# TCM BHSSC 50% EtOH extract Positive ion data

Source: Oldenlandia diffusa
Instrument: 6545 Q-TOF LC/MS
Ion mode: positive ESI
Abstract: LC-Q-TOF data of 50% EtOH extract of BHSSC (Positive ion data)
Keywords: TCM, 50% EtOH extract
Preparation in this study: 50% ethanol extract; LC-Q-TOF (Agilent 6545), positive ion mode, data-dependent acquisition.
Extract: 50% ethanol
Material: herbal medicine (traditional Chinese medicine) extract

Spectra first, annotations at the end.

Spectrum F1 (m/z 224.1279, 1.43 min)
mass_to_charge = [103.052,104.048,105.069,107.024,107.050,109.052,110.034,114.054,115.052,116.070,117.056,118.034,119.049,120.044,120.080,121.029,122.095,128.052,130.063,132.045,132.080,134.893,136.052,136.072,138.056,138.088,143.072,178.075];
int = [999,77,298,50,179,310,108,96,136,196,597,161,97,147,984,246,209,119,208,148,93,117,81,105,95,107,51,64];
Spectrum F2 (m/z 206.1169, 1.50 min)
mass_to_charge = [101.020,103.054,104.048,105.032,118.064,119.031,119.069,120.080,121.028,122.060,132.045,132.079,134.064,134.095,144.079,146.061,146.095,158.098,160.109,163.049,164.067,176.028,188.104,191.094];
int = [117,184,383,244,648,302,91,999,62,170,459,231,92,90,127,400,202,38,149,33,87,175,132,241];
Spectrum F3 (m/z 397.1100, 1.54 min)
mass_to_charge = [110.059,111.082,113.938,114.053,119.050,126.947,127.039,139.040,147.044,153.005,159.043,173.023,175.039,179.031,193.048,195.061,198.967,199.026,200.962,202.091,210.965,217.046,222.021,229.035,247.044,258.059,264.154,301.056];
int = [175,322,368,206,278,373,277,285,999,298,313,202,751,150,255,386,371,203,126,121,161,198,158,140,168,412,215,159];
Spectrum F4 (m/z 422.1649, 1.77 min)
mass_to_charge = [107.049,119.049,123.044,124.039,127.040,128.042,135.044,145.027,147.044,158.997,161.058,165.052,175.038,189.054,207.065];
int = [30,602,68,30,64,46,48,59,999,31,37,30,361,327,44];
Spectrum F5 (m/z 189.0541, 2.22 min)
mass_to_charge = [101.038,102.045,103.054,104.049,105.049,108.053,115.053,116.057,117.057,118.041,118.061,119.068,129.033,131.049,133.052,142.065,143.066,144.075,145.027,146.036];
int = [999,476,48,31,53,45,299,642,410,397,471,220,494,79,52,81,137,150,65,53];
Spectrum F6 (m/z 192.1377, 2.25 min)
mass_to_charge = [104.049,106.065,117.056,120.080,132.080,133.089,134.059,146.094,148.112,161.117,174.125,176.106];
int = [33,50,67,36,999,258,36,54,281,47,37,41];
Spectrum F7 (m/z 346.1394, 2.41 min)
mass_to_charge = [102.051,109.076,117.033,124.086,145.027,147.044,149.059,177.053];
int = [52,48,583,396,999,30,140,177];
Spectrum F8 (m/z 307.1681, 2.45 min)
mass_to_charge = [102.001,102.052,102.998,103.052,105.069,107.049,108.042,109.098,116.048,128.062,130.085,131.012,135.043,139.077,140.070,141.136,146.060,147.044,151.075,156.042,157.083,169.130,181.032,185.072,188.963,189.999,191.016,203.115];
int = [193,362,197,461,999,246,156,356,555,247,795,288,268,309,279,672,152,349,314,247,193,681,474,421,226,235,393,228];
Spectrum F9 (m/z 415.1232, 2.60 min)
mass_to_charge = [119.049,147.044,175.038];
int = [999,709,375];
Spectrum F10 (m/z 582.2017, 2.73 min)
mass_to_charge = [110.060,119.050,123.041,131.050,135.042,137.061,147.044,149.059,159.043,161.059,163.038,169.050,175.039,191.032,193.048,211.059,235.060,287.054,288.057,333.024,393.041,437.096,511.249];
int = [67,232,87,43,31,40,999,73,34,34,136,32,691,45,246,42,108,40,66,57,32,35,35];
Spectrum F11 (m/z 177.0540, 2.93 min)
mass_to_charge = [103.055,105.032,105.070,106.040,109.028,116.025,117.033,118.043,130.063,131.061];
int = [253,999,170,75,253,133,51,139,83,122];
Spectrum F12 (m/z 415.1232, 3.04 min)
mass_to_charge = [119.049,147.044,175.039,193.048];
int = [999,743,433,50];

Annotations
F1 (224.1279): Fragments: 120.080 C8H10N+, 117.056 C5H9O3+, 103.052 C8H7+. The ion is C12H18NO3+.
F2 (206.1169): Fragments: 146.095 C10H12N+, 132.079 C9H10N+, 132.045 C8H6NO+, 120.080 C8H10N+, 118.064 C8H8N+, 104.048 C7H6N+. C12H16NO2+; most likely C12H15NO2 as [M+H]+. No structure assigned.
F3 (397.1100): No confident match or formula.
F4 (422.1649): C17H28NO11+; most likely C17H24O11 as [M+NH4]+. No structure assigned.
Candidates for C17H24O11 [M+NH4]+, with the chance of each: Theviridoside, COC(=O)C1=COC(OC2OC(CO)C(O)C(O)C2O)C2C(CO)=CCC12O: 8% | gardenoside, COC(=O)C1=COC(OC2OC(CO)C(O)C(O)C2O)C2C1C=CC2(O)CO: 7% | Feretoside, COC(=O)C1=COC(OC2OC(CO)C(O)C(O)C2O)C2C(CO)=CC(O)C12: 3% | not listed: 82%
F5 (189.0541): Fragments: 129.033 C9H5O+, 115.053 C9H7+, 101.038 C8H5+. The ion is C11H9O3+.
F6 (192.1377): The ion is C12H18NO+.
F7 (346.1394): Fragments: 149.059 C9H9O2+, 145.027 C9H5O2+, 124.086 C6H10N3+, 117.033 C8H5O+. C17H20N3O5+; most likely C17H19N3O5 as [M+H]+. No structure assigned.
Candidates for C17H19N3O5 [M+H]+, with the chance of each: COc1cc(C=CC(=O)NC(Cc2cncn2C)C(=O)O)ccc1O (in silico): 11% | not listed: 89%
F8 (307.1681): No annotation.
F9 (415.1232): Best ion formula, uncertain: C18H23O11+. Another ion of the same compound would help confirm this.
F10 (582.2017): C23H36NO16+; most likely C23H32O16 as [M+NH4]+. No structure assigned.
F11 (177.0540): The ion is C10H9O3+.
F12 (415.1232): Fragments: 175.039 C10H7O3+, 147.044 C9H7O2+, 119.049 C8H7O+. The ion is C18H23O11+.
